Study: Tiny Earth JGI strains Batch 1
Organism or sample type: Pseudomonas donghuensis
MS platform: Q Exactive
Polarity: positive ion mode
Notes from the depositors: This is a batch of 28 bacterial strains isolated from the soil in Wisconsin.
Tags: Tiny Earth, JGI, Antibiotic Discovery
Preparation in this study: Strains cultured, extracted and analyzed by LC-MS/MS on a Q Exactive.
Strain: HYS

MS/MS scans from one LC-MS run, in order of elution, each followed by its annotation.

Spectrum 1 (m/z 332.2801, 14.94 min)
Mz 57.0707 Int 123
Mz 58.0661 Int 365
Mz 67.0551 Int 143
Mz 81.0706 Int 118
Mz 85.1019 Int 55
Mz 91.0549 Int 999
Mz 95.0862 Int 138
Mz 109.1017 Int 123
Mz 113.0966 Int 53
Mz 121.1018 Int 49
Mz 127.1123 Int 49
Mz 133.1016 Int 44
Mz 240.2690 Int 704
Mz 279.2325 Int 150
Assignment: Ion formula C18H38NO4+; adduct and structure open.
Assigned peaks: m/z 57.0707 C4H9+ | m/z 67.0551 C5H7+ | m/z 81.0706 C6H9+ | m/z 85.1019 C6H13+ | m/z 91.0549 C7H7+ | m/z 95.0862 C7H11+ | m/z 109.1017 C8H13+ | m/z 113.0966 C7H13O+ | m/z 121.1018 C9H13+ | m/z 127.1123 C8H15O+ | m/z 133.1016 C10H13+ | m/z 240.2690 C16H34N+ loss of C2H4O4 | m/z 279.2325 C18H31O2+ loss of 2 H2O + NH3

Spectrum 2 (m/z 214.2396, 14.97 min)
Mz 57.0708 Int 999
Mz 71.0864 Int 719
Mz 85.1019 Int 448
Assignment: Unknown.

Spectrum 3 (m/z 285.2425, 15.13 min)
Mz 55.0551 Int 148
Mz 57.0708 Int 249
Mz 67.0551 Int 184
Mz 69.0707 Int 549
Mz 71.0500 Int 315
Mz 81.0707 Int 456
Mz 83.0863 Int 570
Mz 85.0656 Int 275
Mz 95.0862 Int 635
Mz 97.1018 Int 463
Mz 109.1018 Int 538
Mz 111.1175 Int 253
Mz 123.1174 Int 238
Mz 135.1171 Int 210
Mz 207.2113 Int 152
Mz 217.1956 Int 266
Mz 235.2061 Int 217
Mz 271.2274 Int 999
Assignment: Level 3: related to the [M+H]+ ion of Methyl 12-hydroxyoctadecanoate, CCCCCCC(O)CCCCCCCCCCC(=O)OC, with -C2H6 (-30.0470 Da). Likely C17H32O3, observed as [M+H]+. The scaffold is a hypothesis.
Assigned peaks: m/z 55.0551 C4H7+ | m/z 57.0708 C4H9+ | m/z 67.0551 C5H7+ | m/z 69.0707 C5H9+ | m/z 71.0500 C4H7O+ | m/z 81.0707 C6H9+ | m/z 83.0863 C6H11+ | m/z 85.0656 C5H9O+ | m/z 95.0862 C7H11+ | m/z 97.1018 C7H13+ | m/z 109.1018 C8H13+ | m/z 111.1175 C8H15+ | m/z 123.1174 C9H15+ | m/z 135.1171 C10H15+ | m/z 217.1956 C16H25+ loss of CH8O3 | m/z 235.2061 C16H27O+ loss of CH6O2

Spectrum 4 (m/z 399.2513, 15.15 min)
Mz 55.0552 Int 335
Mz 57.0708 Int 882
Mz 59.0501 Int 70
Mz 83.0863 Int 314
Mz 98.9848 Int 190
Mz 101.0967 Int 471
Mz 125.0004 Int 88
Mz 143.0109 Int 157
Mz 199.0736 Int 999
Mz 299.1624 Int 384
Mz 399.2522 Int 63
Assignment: C18H39O7P, seen as [M+H]+; assigned to Tri(butoxyethyl)phosphate, CCCCOCCOP(=O)(OCCOCCCC)OCCOCCCC. Likely class: Organic phosphoric acids and derivatives.
Assigned peaks: m/z 55.0552 C4H7+ | m/z 57.0708 C4H9+ | m/z 59.0501 C3H7O+ | m/z 83.0863 C6H11+ | m/z 98.9848 H4O4P+ | m/z 101.0967 C6H13O+ | m/z 125.0004 C2H6O4P+ | m/z 143.0109 C2H8O5P+ | m/z 199.0736 C6H16O5P+ | m/z 299.1624 C12H28O6P+ | m/z 399.2522 precursor
Possible structures for C18H39O7P [M+H]+ (probability): Tri(butoxyethyl)phosphate, CCCCOCCOP(=O)(OCCOCCCC)OCCOCCCC, p=0.97 | other, p=0.03

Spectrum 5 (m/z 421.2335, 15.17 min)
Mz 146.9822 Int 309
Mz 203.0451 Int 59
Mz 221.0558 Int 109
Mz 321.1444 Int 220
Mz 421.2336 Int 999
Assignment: C18H39NaO7P+; most likely C18H39O7P as [M+Na]+. No structure assigned.
Assigned peaks: m/z 146.9822 C2H5NaO4P+ | m/z 203.0451 C6H13NaO4P+ | m/z 221.0558 C6H15NaO5P+ | m/z 321.1444 C12H27NaO6P+ | m/z 421.2336 precursor
Possible structures for C18H39O7P [M+Na]+ (probability): Tri(butoxyethyl)phosphate, CCCCOCCOP(=O)(OCCOCCCC)OCCOCCCC, p=0.17 | other, p=0.83
